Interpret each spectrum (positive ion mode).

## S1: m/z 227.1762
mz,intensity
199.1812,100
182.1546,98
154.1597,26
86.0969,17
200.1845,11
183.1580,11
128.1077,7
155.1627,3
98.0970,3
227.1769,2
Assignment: Ion C12H23N2O2+, likely [M+H]+ of C12H22N2O2; structure open. Class: Carboxylic acids and derivatives. (p = 0.99). Retention time: 594 s.
Ranked candidates for C12H22N2O2 [M+H]+: Cyclo(L-leucyl-leucyl), CC(C)CC1NC(=O)C(CC(C)C)NC1=O: 0.28 | Cyclo-(Leu-Ile), CCC(C)C1N=C(O)C(CC(C)C)N=C1O: 0.14 | cyclo(L-isoleucyl-isoleucyl), CCC(C)C1NC(=O)C(C(C)CC)NC1=O: 0.07 | none of these: 0.51

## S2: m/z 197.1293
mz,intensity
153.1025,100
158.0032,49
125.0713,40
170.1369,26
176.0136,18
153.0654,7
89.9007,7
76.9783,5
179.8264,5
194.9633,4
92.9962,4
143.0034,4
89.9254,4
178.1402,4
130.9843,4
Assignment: Ion formula C10H17N2O2+; adduct and structure open. (p = 0.98). Retention time: 233 s.

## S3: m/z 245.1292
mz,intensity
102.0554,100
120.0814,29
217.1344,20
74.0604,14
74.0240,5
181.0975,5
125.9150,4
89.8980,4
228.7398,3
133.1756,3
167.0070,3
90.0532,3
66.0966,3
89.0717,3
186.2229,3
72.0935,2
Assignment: Peaks explained: 217.1344 C13H17N2O+, 120.0814 C8H10N+, 102.0554 C4H8NO2+. Ion formula C14H17N2O2+; adduct and structure open. (p = 0.99). Retention time: 579 s.

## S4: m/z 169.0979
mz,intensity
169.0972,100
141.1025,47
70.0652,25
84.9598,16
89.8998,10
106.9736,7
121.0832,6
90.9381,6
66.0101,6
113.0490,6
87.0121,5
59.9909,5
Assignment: Main product ions: 141.1025 C7H13N2O+, 70.0652 C4H8N+. Ion C8H13N2O2+, likely [M+H]+ of C8H12N2O2; structure open. Class: Carboxylic acids and derivatives. (p = 0.92). Retention time: 131 s.
Ranked candidates for C8H12N2O2 [M+H]+: Cyclo(-Ala-Pro), CC1N=C(O)C2CCCN2C1=O: 0.46 | 3-cyclopropyl-5-methylpiperazine-2,6-dione, CC1NC(C2CC2)C(=O)NC1=O: 0.07 | 3-methyl-6-propan-2-ylidenepiperazine-2,5-dione, CC(C)=C1NC(=O)C(C)NC1=O: 0.05 | none of these: 0.42

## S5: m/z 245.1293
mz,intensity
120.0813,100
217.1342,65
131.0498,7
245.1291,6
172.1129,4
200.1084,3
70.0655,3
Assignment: Assigned ions: 217.1342 C13H17N2O+, 131.0498 C9H7O+, 120.0813 C8H10N+. Ion formula C14H17N2O2+; adduct and structure open. Class: Carboxylic acids and derivatives. (p = 1.00). Retention time: 420 s.

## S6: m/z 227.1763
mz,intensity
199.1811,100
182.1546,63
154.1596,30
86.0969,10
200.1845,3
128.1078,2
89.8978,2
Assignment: Assigned ions: 199.1811 C11H23N2O+, 182.1546 C11H20NO+, 154.1596 C10H20N+, 86.0969 C5H12N+. Ion C12H23N2O2+, likely [M+H]+ of C12H22N2O2; structure open. Class: Carboxylic acids and derivatives. (p = 0.99). Retention time: 585 s.
Ranked candidates for C12H22N2O2 [M+H]+: Cyclo(L-leucyl-leucyl), CC(C)CC1NC(=O)C(CC(C)C)NC1=O: 0.28 | Cyclo-(Leu-Ile), CCC(C)C1N=C(O)C(CC(C)C)N=C1O: 0.14 | cyclo(L-isoleucyl-isoleucyl), CCC(C)C1NC(=O)C(C(C)CC)NC1=O: 0.07 | none of these: 0.51

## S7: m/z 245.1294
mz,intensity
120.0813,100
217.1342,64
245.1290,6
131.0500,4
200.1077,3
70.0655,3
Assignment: Main product ions: 217.1342 C13H17N2O+, 120.0813 C8H10N+. [M+H]+ of C14H16N2O2: cyclo(L-Phe-D-Pro), O=C1NC(Cc2ccccc2)C(=O)N2CCCC12, or an isomer much like it. Class: Carboxylic acids and derivatives. (p = 0.96). Retention time: 458 s.
Ranked candidates for C14H16N2O2 [M+H]+: cyclo(L-Phe-D-Pro), O=C1NC(Cc2ccccc2)C(=O)N2CCCC12: 0.96 | none of these: 0.04

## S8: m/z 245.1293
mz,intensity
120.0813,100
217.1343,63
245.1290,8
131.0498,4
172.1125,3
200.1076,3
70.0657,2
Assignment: Peaks explained: 217.1343 C13H17N2O+, 120.0813 C8H10N+. Ion formula C14H17N2O2+; adduct and structure open. Class: Carboxylic acids and derivatives. (p = 1.00). Retention time: 460 s.

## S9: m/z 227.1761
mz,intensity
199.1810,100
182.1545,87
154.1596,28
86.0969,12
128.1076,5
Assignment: Fragments: 199.1810 C11H23N2O+, 182.1545 C11H20NO+. Ion C12H23N2O2+, likely [M+H]+ of C12H22N2O2; structure open. Class: Carboxylic acids and derivatives. (p = 0.99). Retention time: 587 s.
Ranked candidates for C12H22N2O2 [M+H]+: Cyclo(L-leucyl-leucyl), CC(C)CC1NC(=O)C(CC(C)C)NC1=O: 0.28 | Cyclo-(Leu-Ile), CCC(C)C1N=C(O)C(CC(C)C)N=C1O: 0.14 | cyclo(L-isoleucyl-isoleucyl), CCC(C)C1NC(=O)C(C(C)CC)NC1=O: 0.07 | none of these: 0.51

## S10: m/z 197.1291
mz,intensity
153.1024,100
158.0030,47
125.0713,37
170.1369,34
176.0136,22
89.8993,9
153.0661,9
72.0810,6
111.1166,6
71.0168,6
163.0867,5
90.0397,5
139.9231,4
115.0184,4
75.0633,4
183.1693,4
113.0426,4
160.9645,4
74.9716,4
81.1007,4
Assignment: Assigned ions: 153.1024 C8H13N2O+, 153.0661 C7H9N2O2+, 125.0713 C6H9N2O+. Ion formula C10H17N2O2+; adduct and structure open. (p = 0.98). Retention time: 235 s.

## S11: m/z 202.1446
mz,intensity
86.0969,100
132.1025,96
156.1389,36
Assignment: Fragments: 156.1389 C9H18NO+, 132.1025 C6H14NO2+, 86.0969 C5H12N+. Ion C10H20NO3+, likely [M+H]+ of C10H19NO3; structure open. Class: Carboxylic acids and derivatives. (p = 0.99). Retention time: 594 s.

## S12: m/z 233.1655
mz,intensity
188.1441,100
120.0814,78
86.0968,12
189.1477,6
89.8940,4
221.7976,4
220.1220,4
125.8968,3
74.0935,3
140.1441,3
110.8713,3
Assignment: Main product ions: 188.1441 C13H18N+, 120.0814 C8H10N+, 86.0968 C5H12N+. Ion formula C14H21N2O+; adduct and structure open. Class: Carboxylic acids and derivatives. (p = 0.99). Retention time: 629 s.

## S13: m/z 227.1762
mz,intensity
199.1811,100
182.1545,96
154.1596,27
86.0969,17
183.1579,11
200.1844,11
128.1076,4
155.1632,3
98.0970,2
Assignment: Peaks explained: 199.1811 C11H23N2O+, 182.1545 C11H20NO+, 154.1596 C10H20N+, 86.0969 C5H12N+. Ion C12H23N2O2+, likely [M+H]+ of C12H22N2O2; structure open. Class: Carboxylic acids and derivatives. (p = 0.99). Retention time: 591 s.
Ranked candidates for C12H22N2O2 [M+H]+: Cyclo(L-leucyl-leucyl), CC(C)CC1NC(=O)C(CC(C)C)NC1=O: 0.28 | Cyclo-(Leu-Ile), CCC(C)C1N=C(O)C(CC(C)C)N=C1O: 0.14 | cyclo(L-isoleucyl-isoleucyl), CCC(C)C1NC(=O)C(C(C)CC)NC1=O: 0.07 | none of these: 0.51

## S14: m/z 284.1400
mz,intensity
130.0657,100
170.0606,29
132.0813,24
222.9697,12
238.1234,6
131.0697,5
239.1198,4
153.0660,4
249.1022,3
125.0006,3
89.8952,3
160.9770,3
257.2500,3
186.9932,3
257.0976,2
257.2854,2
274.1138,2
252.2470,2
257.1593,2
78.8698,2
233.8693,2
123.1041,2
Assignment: Fragment formulas: 170.0606 C11H8NO+, 130.0657 C9H8N+. [M+H]+ of C16H17N3O2: cyclo(L-Trp-L-Pro), O=C1NC(Cc2c[nH]c3ccccc23)C(=O)N2CCCC12, or an isomer much like it. Class: Carboxylic acids and derivatives. (p = 0.93). Retention time: 478 s.
Ranked candidates for C16H17N3O2 [M+H]+: cyclo(L-Trp-L-Pro), O=C1NC(Cc2c[nH]c3ccccc23)C(=O)N2CCCC12: 0.93 | none of these: 0.07

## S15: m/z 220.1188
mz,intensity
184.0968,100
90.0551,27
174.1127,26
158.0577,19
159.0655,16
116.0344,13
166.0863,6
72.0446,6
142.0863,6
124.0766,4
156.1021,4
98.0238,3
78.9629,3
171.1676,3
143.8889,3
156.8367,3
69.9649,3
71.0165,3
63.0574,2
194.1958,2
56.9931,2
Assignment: Peaks explained: 184.0968 C9H14NO3+, 174.1127 C8H16NO3+, 90.0551 C3H8NO2+. Level 3: C9H17NO5 | [M+H]+ | pantothenic acid or isomer | C(C)(C)(CO)C(O)C(=O)NCCC(=O)O. (Organic oxygen compounds > Organooxygen compounds). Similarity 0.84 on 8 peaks. Retention time: 131 s.

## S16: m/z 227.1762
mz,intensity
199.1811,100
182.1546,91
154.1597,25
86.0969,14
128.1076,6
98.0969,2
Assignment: Assigned ions: 199.1811 C11H23N2O+, 182.1546 C11H20NO+, 154.1597 C10H20N+, 128.1076 C7H14NO+, 86.0969 C5H12N+. Ion C12H23N2O2+, likely [M+H]+ of C12H22N2O2; structure open. Class: Carboxylic acids and derivatives. (p = 0.99). Retention time: 590 s.
Ranked candidates for C12H22N2O2 [M+H]+: Cyclo(L-leucyl-leucyl), CC(C)CC1NC(=O)C(CC(C)C)NC1=O: 0.28 | Cyclo-(Leu-Ile), CCC(C)C1N=C(O)C(CC(C)C)N=C1O: 0.14 | cyclo(L-isoleucyl-isoleucyl), CCC(C)C1NC(=O)C(C(C)CC)NC1=O: 0.07 | none of these: 0.51

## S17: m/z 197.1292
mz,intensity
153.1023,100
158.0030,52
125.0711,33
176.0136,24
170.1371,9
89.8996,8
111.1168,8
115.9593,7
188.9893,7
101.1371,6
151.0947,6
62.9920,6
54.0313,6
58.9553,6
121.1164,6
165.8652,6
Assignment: Peaks explained: 153.1023 C8H13N2O+, 125.0711 C6H9N2O+, 111.1168 C8H15+. Ion formula C10H17N2O2+; adduct and structure open. (p = 0.98). Retention time: 278 s.

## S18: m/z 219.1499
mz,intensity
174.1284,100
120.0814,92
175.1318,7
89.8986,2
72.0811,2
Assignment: Fragments: 174.1284 C12H16N+, 120.0814 C8H10N+. Ion formula C13H19N2O+; adduct and structure open. Class: Carboxylic acids and derivatives. (p = 1.00). Retention time: 547 s.
Ranked candidates: 3-benzyl-6,6-dimethylpiperazin-2-one, CC1(C)CNC(Cc2ccccc2)C(=O)N1 as [M+H]+: 0.14 | 2-[(2-hydroxy-2-phenylethyl)amino]-3-methylbutanamide, CC(C)C(NCC(O)c1ccccc1)C(N)=O as [M+H-H2O]+: 0.04 | none of these: 0.82

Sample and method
Organism listed for the study: Actinobacteria
Title: Awakening ancient polar Actinobacteria: diversity, evolution and specialized metabolite potential
